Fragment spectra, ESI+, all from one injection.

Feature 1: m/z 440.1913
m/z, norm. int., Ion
285.1123, 27, 
299.1282, 39, C18H19O4+
313.1433, 29, C19H21O4+
327.1229, 41, C19H19O5+
341.1385, 28, C20H21O5+
345.1337, 52, C19H21O6+
359.1491, 51, C20H23O6+
363.1459, 29, C19H23O7+
373.1287, 38, C20H21O7+
377.1620, 43, C20H25O7+
387.1418, 49, 
391.1429, 37, 
405.1556, 100, C21H25O8+
423.1681, 65, C21H27O9+
Call: Composition C21H30NO9+; not identified further. Confidence 0.99. tR 5.2 min.

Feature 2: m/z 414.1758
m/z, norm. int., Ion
273.1126, 43, C16H17O4+
291.1230, 33, C16H19O5+
301.1073, 43, C17H17O5+
319.1179, 60, C17H19O6+
333.1334, 54, C18H21O6+
337.1288, 35, C17H21O7+
347.1129, 51, C18H19O7+
351.1441, 53, C18H23O7+
361.1277, 46, C19H21O7+
361.1656, 36, 
365.1240, 56, C18H21O8+
379.1385, 100, C19H23O8+
379.1768, 40, 
397.1475, 62, 
Call: Ion C19H28NO9+, likely [M+NH4]+ of C19H24O9; structure open. Confidence 0.99. tR 5.2 min.

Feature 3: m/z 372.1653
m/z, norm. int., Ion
231.1015, 40, C14H15O3+
249.1120, 31, C14H17O4+
259.0962, 35, C15H15O4+
277.1075, 57, C15H17O5+
291.1230, 52, C16H19O5+
295.1174, 33, C15H19O6+
305.1023, 47, C16H17O6+
309.1335, 55, C16H21O6+
319.1177, 43, C17H19O6+
319.1546, 32, 
323.1130, 53, C16H19O7+
337.1283, 100, C17H21O7+
337.1648, 34, 
355.1376, 63, 
Call: Composition C17H26NO8+; not identified further. Confidence 1.00. tR 5.2 min.

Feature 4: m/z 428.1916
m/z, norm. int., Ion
227.1070, 30, C15H15O2+
273.1123, 35, 
287.1279, 42, C17H19O4+
301.1435, 31, C18H21O4+
315.1228, 55, C18H19O5+
329.1385, 36, C19H21O5+
333.1335, 51, C18H21O6+
347.1492, 51, C19H23O6+
361.1287, 54, C19H21O7+
365.1602, 40, C19H25O7+
375.1437, 61, C20H23O7+
379.1394, 46, C19H23O8+
393.1543, 100, C20H25O8+
411.1689, 54, 
Call: Ion C20H30NO9+, likely [M+NH4]+ of C20H26O9; structure open. Confidence 0.98. tR 5.3 min.

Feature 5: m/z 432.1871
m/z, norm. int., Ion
231.1016, 52, C14H15O3+
259.0968, 55, 
277.1075, 61, 
291.1231, 59, C16H19O5+
301.1079, 51, C17H17O5+
305.1025, 67, C16H17O6+
319.1182, 91, C17H19O6+
337.1286, 100, C17H21O7+
347.1129, 63, C18H19O7+
351.1446, 63, C18H23O7+
365.1237, 98, C18H21O8+
379.1364, 67, 
383.1349, 61, C18H23O9+
397.1494, 98, C19H25O9+
Call: Ion C19H30NO10+, likely [M+NH4]+ of C19H26O10; structure open. Confidence 0.93. tR 5.3 min.

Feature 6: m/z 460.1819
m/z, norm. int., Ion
273.1126, 57, 
305.1023, 64, 
319.1179, 70, C17H19O6+
333.0972, 69, C17H17O7+
333.1336, 54, C18H21O6+
347.1125, 83, C18H19O7+
347.1498, 61, C19H23O6+
365.1230, 100, C18H21O8+
379.1391, 70, C19H23O8+
393.1121, 84, 
397.1496, 53, C19H25O9+
407.1785, 66, C17H29NO10+•
411.1229, 76, 
425.1361, 93, 
Call: Composition C20H30NO11+; not identified further. Confidence 0.99. tR 5.3 min.

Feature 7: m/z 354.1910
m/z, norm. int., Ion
88.0399, 38, C3H6NO2+
95.0860, 37, C7H11+
203.1067, 16, C13H15O2+
276.1252, 14, 
291.1605, 16, C17H23O4+
294.1713, 30, C16H24NO4+
308.1854, 74, C17H26NO4+
319.1188, 17, 
319.1554, 22, C18H23O5+
322.1299, 29, 
336.1464, 16, 
337.1294, 24, 
337.1666, 26, C18H25O6+
354.1926, 100, C18H28NO6+ precursor
Call: Composition C18H28NO6+; not identified further. Confidence 0.99. tR 5.3 min.

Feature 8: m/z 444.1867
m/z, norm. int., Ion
117.0549, 61, C5H9O3+
271.0972, 46, 
285.1127, 49, C17H17O4+
289.1077, 48, 
303.1231, 64, C17H19O5+
317.1022, 52, C17H17O6+
331.1179, 68, C18H19O6+
349.1288, 81, C18H21O7+
363.1440, 71, C19H23O7+
377.1237, 73, C19H21O8+
381.1555, 58, C19H25O8+
391.1385, 67, C20H23O8+
395.1333, 68, C19H23O9+
409.1494, 100, C20H25O9+
Call: Ion C20H30NO10+, likely [M+NH4]+ of C20H26O10; structure open. Confidence 0.96. tR 5.3 min.

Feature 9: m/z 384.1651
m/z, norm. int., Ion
215.1069, 33, C14H15O2+
275.1280, 37, C16H19O4+
289.1073, 48, C16H17O5+
303.1230, 52, C17H19O5+
303.1594, 42, 
321.1335, 59, C17H21O6+
331.1175, 35, C18H19O6+
331.1546, 45, 
335.1133, 44, C17H19O7+
349.1281, 100, C18H21O7+
349.1657, 63, 
352.1399, 42, C17H22NO7+
367.1389, 77, C18H23O8+
367.1765, 45, 
Call: Composition C18H26NO8+; not identified further. Confidence 1.00. tR 5.3 min.

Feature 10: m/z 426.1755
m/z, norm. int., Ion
200.0739, 51, 
218.0844, 42, 
285.1137, 39, C17H17O4+
313.1088, 40, C18H17O5+
331.1197, 55, C18H19O6+
345.1346, 56, C19H21O6+
345.1721, 40, 
363.1465, 54, C19H23O7+
373.1670, 42, 
377.1236, 69, C19H21O8+
391.1404, 100, C20H23O8+
391.1785, 65, 
394.1486, 39, 
409.1480, 100, 
Call: Ion C20H28NO9+, likely [M+NH4]+ of C20H24O9; structure open. Confidence 0.96. tR 5.3 min.

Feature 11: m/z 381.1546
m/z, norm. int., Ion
95.0861, 18, C7H11+
105.0703, 100, C8H9+
109.1015, 26, C8H13+
118.0502, 11, 
119.0858, 59, C9H11+
131.0857, 9, C10H11+
145.1013, 17, C11H13+
169.1012, 14, C13H13+
201.1639, 16, C15H21+
211.1482, 15, C16H19+
229.1588, 43, C16H21O+
246.1853, 43, 
303.1255, 7, 
349.1391, 9, 
Call: Ion C19H25O8+, likely [M+H]+ of C19H24O8; structure open. Confidence 0.90. tR 5.3 min.

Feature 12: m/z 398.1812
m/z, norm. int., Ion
257.1175, 32, C16H17O3+
285.1122, 28, C17H17O4+
289.1436, 25, C17H21O4+
299.1280, 25, C18H19O4+
303.1228, 48, C17H19O5+
317.1385, 56, C18H21O5+
331.1176, 28, C18H19O6+
335.1491, 45, C18H23O6+
345.1331, 46, C19H21O6+
345.1705, 27, 
349.1290, 38, C18H21O7+
363.1436, 100, C19H23O7+
381.1547, 73, C19H25O8+
398.1803, 25, C19H28NO8+ precursor
Call: Composition C19H28NO8+; not identified further. Confidence 1.00. tR 5.3 min.

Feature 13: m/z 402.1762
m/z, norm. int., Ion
219.1014, 40, C13H15O3+
247.0962, 55, 
261.1127, 61, C15H17O4+
275.0919, 43, C15H15O5+
289.1074, 66, C16H17O5+
307.1180, 88, C16H19O6+
321.1336, 61, C17H21O6+
325.1283, 46, C16H21O7+
335.1126, 82, C17H19O7+
339.1440, 60, C17H23O7+
349.1277, 56, C18H21O7+
353.1232, 69, C17H21O8+
367.1389, 100, C18H23O8+
385.1485, 51, 
Call: Ion C18H28NO9+, likely [M+NH4]+ of C18H24O9; structure open. Confidence 0.98. tR 5.3 min.

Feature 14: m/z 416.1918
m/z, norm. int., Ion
243.1018, 45, 
261.1128, 44, 
275.1281, 47, C16H19O4+
289.1076, 47, C16H17O5+
303.1231, 65, C17H19O5+
321.0972, 44, C16H17O7+
321.1336, 76, C17H21O6+
331.1181, 45, C18H19O6+
335.1496, 58, C18H23O6+
349.1288, 69, C18H21O7+
353.1602, 45, C18H25O7+
363.1440, 70, C19H23O7+
367.1395, 55, C18H23O8+
381.1550, 100, C19H25O8+
Call: Ion C19H30NO9+, likely [M+NH4]+ of C19H26O9; structure open. Confidence 0.97. tR 5.3 min.

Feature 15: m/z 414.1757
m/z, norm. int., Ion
99.0446, 36, C5H7O2+
117.0550, 41, C5H9O3+
273.1125, 39, C16H17O4+
301.1076, 47, C17H17O5+
319.1182, 66, C17H19O6+
333.1338, 49, C18H21O6+
337.1290, 38, C17H21O7+
347.1129, 52, C18H19O7+
351.1445, 59, C18H23O7+
361.1281, 46, C19H21O7+
365.1223, 62, 
379.1386, 100, C19H23O8+
379.1770, 36, 
397.1463, 58, 
Call: Ion C19H28NO9+, likely [M+NH4]+ of C19H24O9; structure open. Confidence 0.97. tR 5.3 min.

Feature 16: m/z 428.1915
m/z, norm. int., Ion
269.1178, 31, C17H17O3+
273.1127, 33, 
287.1280, 39, C17H19O4+
301.1076, 35, C17H17O5+
315.1230, 48, C18H19O5+
329.1386, 33, C19H21O5+
333.1338, 54, C18H21O6+
347.1494, 54, C19H23O6+
361.1286, 48, C19H21O7+
365.1604, 42, C19H25O7+
375.1439, 56, C20H23O7+
379.1420, 43, 
393.1547, 100, C20H25O8+
411.1695, 48, 
Call: Ion C20H30NO9+, likely [M+NH4]+ of C20H26O9; structure open. Confidence 0.99. tR 5.4 min.

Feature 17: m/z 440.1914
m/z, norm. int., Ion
285.1126, 28, 
299.1286, 42, C18H19O4+
313.1438, 30, C19H21O4+
317.1392, 27, C18H21O5+
327.1230, 38, C19H19O5+
345.1342, 47, C19H21O6+
359.1495, 57, C20H23O6+
363.1459, 31, C19H23O7+
373.1293, 42, C20H21O7+
377.1618, 42, C20H25O7+
387.1414, 46, 
391.1413, 52, C20H23O8+
405.1545, 100, C21H25O8+
423.1690, 66, 
Call: Composition C21H30NO9+; not identified further. Confidence 0.99. tR 5.4 min.

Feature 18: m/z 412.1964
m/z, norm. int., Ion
299.1284, 36, C18H19O4+
313.1441, 32, C19H21O4+
317.1025, 32, C17H17O6+
317.1393, 43, C18H21O5+
331.1551, 58, C19H23O5+
345.1341, 32, C19H21O6+
349.1279, 32, C18H21O7+
349.1660, 39, C19H25O6+
359.1497, 53, C20H23O6+
363.1459, 35, C19H23O7+
377.1219, 41, 
377.1606, 100, C20H25O7+
395.1716, 62, C20H27O8+
412.1999, 32, C20H30NO8+ precursor
Call: Ion C20H30NO8+, likely [M+NH4]+ of C20H26O8; structure open. Confidence 0.98. tR 5.4 min.

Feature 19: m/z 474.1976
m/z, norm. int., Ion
301.1074, 81, 
315.1233, 68, C18H19O5+
319.1187, 66, 
329.1021, 60, C18H17O6+
333.1342, 67, C18H21O6+
347.1130, 78, C18H19O7+
361.1281, 90, C19H21O7+
379.1402, 100, C19H23O8+
389.1190, 66, 
393.1576, 76, 
407.1325, 94, 
421.1431, 72, 
425.1478, 80, 
439.1596, 93, C21H27O10+
Call: Ion C21H32NO11+, likely [M+NH4]+ of C21H28O11; structure open. Confidence 0.91. tR 5.4 min.

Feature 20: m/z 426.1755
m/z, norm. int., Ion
285.1127, 36, C17H17O4+
313.1074, 41, C18H17O5+
331.1180, 58, C18H19O6+
345.1333, 54, C19H21O6+
349.1289, 37, C18H21O7+
359.1125, 46, C19H19O7+
363.1442, 55, C19H23O7+
373.1274, 42, 
373.1656, 48, 
377.1201, 48, 
391.1384, 100, C20H23O8+
391.1773, 65, 
394.1492, 38, C19H24NO8+
409.1447, 76, 
Call: Composition C20H28NO9+; not identified further. Confidence 1.00. tR 5.4 min.

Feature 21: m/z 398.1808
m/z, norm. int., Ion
257.1178, 40, C16H17O3+
275.1282, 30, C16H19O4+
285.1128, 34, C17H17O4+
289.1441, 28, C17H21O4+
299.1284, 28, C18H19O4+
303.1234, 44, C17H19O5+
317.1387, 52, C18H21O5+
331.1183, 37, C18H19O6+
335.1496, 57, C18H23O6+
345.1335, 46, C19H21O6+
349.1296, 40, C18H21O7+
363.1441, 100, C19H23O7+
363.1820, 28, 
381.1555, 76, C19H25O8+
Call: Composition C19H28NO8+; not identified further. Confidence 1.00. tR 5.4 min.

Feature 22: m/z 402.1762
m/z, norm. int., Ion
247.0965, 48, 
261.1126, 54, C15H17O4+
275.0916, 47, C15H15O5+
289.1074, 60, C16H17O5+
293.1023, 39, C15H17O6+
307.1180, 96, C16H19O6+
321.1333, 53, C17H21O6+
325.1278, 47, C16H21O7+
335.1126, 79, C17H19O7+
339.1439, 60, C17H23O7+
349.1277, 51, 
353.1235, 69, C17H21O8+
367.1386, 100, C18H23O8+
385.1471, 40, 
Call: Ion C18H28NO9+, likely [M+NH4]+ of C18H24O9; structure open. Confidence 0.97. tR 5.4 min.

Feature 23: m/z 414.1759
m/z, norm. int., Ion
99.0446, 55, C5H7O2+
117.0549, 50, C5H9O3+
273.1129, 45, C16H17O4+
301.1077, 45, C17H17O5+
319.1185, 71, C17H19O6+
333.1336, 53, C18H21O6+
347.1129, 53, C18H19O7+
351.1445, 60, C18H23O7+
361.1278, 42, C19H21O7+
361.1658, 45, 
365.1238, 65, C18H21O8+
379.1388, 100, C19H23O8+
379.1771, 45, 
397.1465, 64, 
Call: Ion C19H28NO9+, likely [M+NH4]+ of C19H24O9; structure open. Confidence 0.96. tR 5.4 min.

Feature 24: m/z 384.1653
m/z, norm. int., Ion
243.1018, 44, C15H15O3+
261.1125, 45, C15H17O4+
289.1076, 61, C16H17O5+
303.1231, 58, C17H19O5+
303.1595, 56, 
321.1335, 65, C17H21O6+
331.1176, 45, C18H19O6+
331.1547, 61, 
335.1129, 60, C17H19O7+
349.1278, 98, C18H21O7+
349.1656, 100, 
352.1399, 43, C17H22NO7+
367.1389, 100, C18H23O8+
367.1764, 57, 
Call: Composition C18H26NO8+; not identified further. Confidence 1.00. tR 5.4 min.

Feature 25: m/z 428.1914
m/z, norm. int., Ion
255.1020, 37, 
273.1126, 37, 
287.1282, 45, C17H19O4+
315.1231, 62, C18H19O5+
319.1183, 36, C17H19O6+
329.1386, 39, C19H21O5+
333.1338, 67, C18H21O6+
347.1492, 60, C19H23O6+
361.1285, 55, C19H21O7+
365.1600, 51, C19H25O7+
375.1435, 62, C20H23O7+
379.1400, 53, C19H23O8+
393.1547, 100, C20H25O8+
411.1677, 58, C20H27O9+
Call: Ion C20H30NO9+, likely [M+NH4]+ of C20H26O9; structure open. Confidence 0.99. tR 5.5 min.

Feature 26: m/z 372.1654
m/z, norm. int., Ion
217.0859, 32, 
231.1015, 36, C14H15O3+
249.1122, 33, C14H17O4+
259.0966, 33, C15H15O4+
277.1072, 51, C15H17O5+
291.1226, 44, C16H19O5+
295.1176, 38, C15H19O6+
305.1018, 45, C16H17O6+
309.1332, 50, C16H21O6+
319.1542, 31, 
323.1128, 56, C16H19O7+
337.1278, 100, C17H21O7+
337.1647, 39, 
355.1385, 58, C17H23O8+
Call: Ion C17H26NO8+, likely [M+NH4]+ of C17H22O8; structure open. Confidence 0.99. tR 5.5 min.

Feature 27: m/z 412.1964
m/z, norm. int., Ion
271.1333, 36, C17H19O3+
299.1283, 39, C18H19O4+
317.1024, 30, C17H17O6+
317.1391, 45, C18H21O5+
331.1547, 55, C19H23O5+
345.1340, 37, C19H21O6+
349.1654, 34, C19H25O6+
359.1496, 62, C20H23O6+
377.1217, 42, 
377.1605, 100, C20H25O7+
380.1314, 36, 
395.1328, 35, 
395.1711, 71, C20H27O8+
412.1971, 31, C20H30NO8+ precursor
Call: Composition C20H30NO8+; not identified further. Confidence 1.00. tR 5.5 min.

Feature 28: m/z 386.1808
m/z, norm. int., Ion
203.1069, 30, C13H15O2+
231.1017, 36, 
245.1175, 37, C15H17O3+
273.1136, 46, C16H17O4+
287.1291, 25, C17H19O4+
291.1241, 51, C16H19O5+
305.1400, 52, C17H21O5+
309.1350, 29, C16H21O6+
319.1193, 48, C17H19O6+
323.1509, 47, C17H23O6+
333.1347, 51, C18H21O6+
337.1302, 51, C17H21O7+
351.1459, 100, C18H23O7+
369.1565, 60, C18H25O8+
Call: Ion C18H28NO8+, likely [M+NH4]+ of C18H24O8; structure open. Confidence 0.99. tR 5.5 min.

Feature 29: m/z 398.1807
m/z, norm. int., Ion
257.1176, 34, C16H17O3+
275.1282, 29, C16H19O4+
285.1128, 32, C17H17O4+
299.1284, 26, C18H19O4+
303.1234, 47, C17H19O5+
317.1389, 53, C18H21O5+
321.1344, 27, C17H21O6+
331.1185, 32, C18H19O6+
335.1495, 57, C18H23O6+
345.1333, 38, C19H21O6+
345.1711, 27, 
349.1293, 42, C18H21O7+
363.1440, 100, C19H23O7+
381.1544, 77, C19H25O8+
Call: Composition C19H28NO8+; not identified further. Confidence 1.00. tR 5.5 min.

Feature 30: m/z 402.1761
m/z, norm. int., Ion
247.0967, 59, 
261.1127, 61, C15H17O4+
275.0920, 55, C15H15O5+
289.1076, 72, C16H17O5+
293.1024, 47, C15H17O6+
307.1181, 100, C16H19O6+
321.1337, 63, C17H21O6+
325.1286, 59, C16H21O7+
335.1129, 85, C17H19O7+
339.1445, 66, C17H23O7+
349.1281, 55, C18H21O7+
353.1221, 79, 
367.1388, 95, C18H23O8+
385.1476, 47, 
Call: Ion C18H28NO9+, likely [M+NH4]+ of C18H24O9; structure open. Confidence 0.97. tR 5.5 min.

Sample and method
Source given for the study: environmental samples
MS platform: Q Exactive
Preparation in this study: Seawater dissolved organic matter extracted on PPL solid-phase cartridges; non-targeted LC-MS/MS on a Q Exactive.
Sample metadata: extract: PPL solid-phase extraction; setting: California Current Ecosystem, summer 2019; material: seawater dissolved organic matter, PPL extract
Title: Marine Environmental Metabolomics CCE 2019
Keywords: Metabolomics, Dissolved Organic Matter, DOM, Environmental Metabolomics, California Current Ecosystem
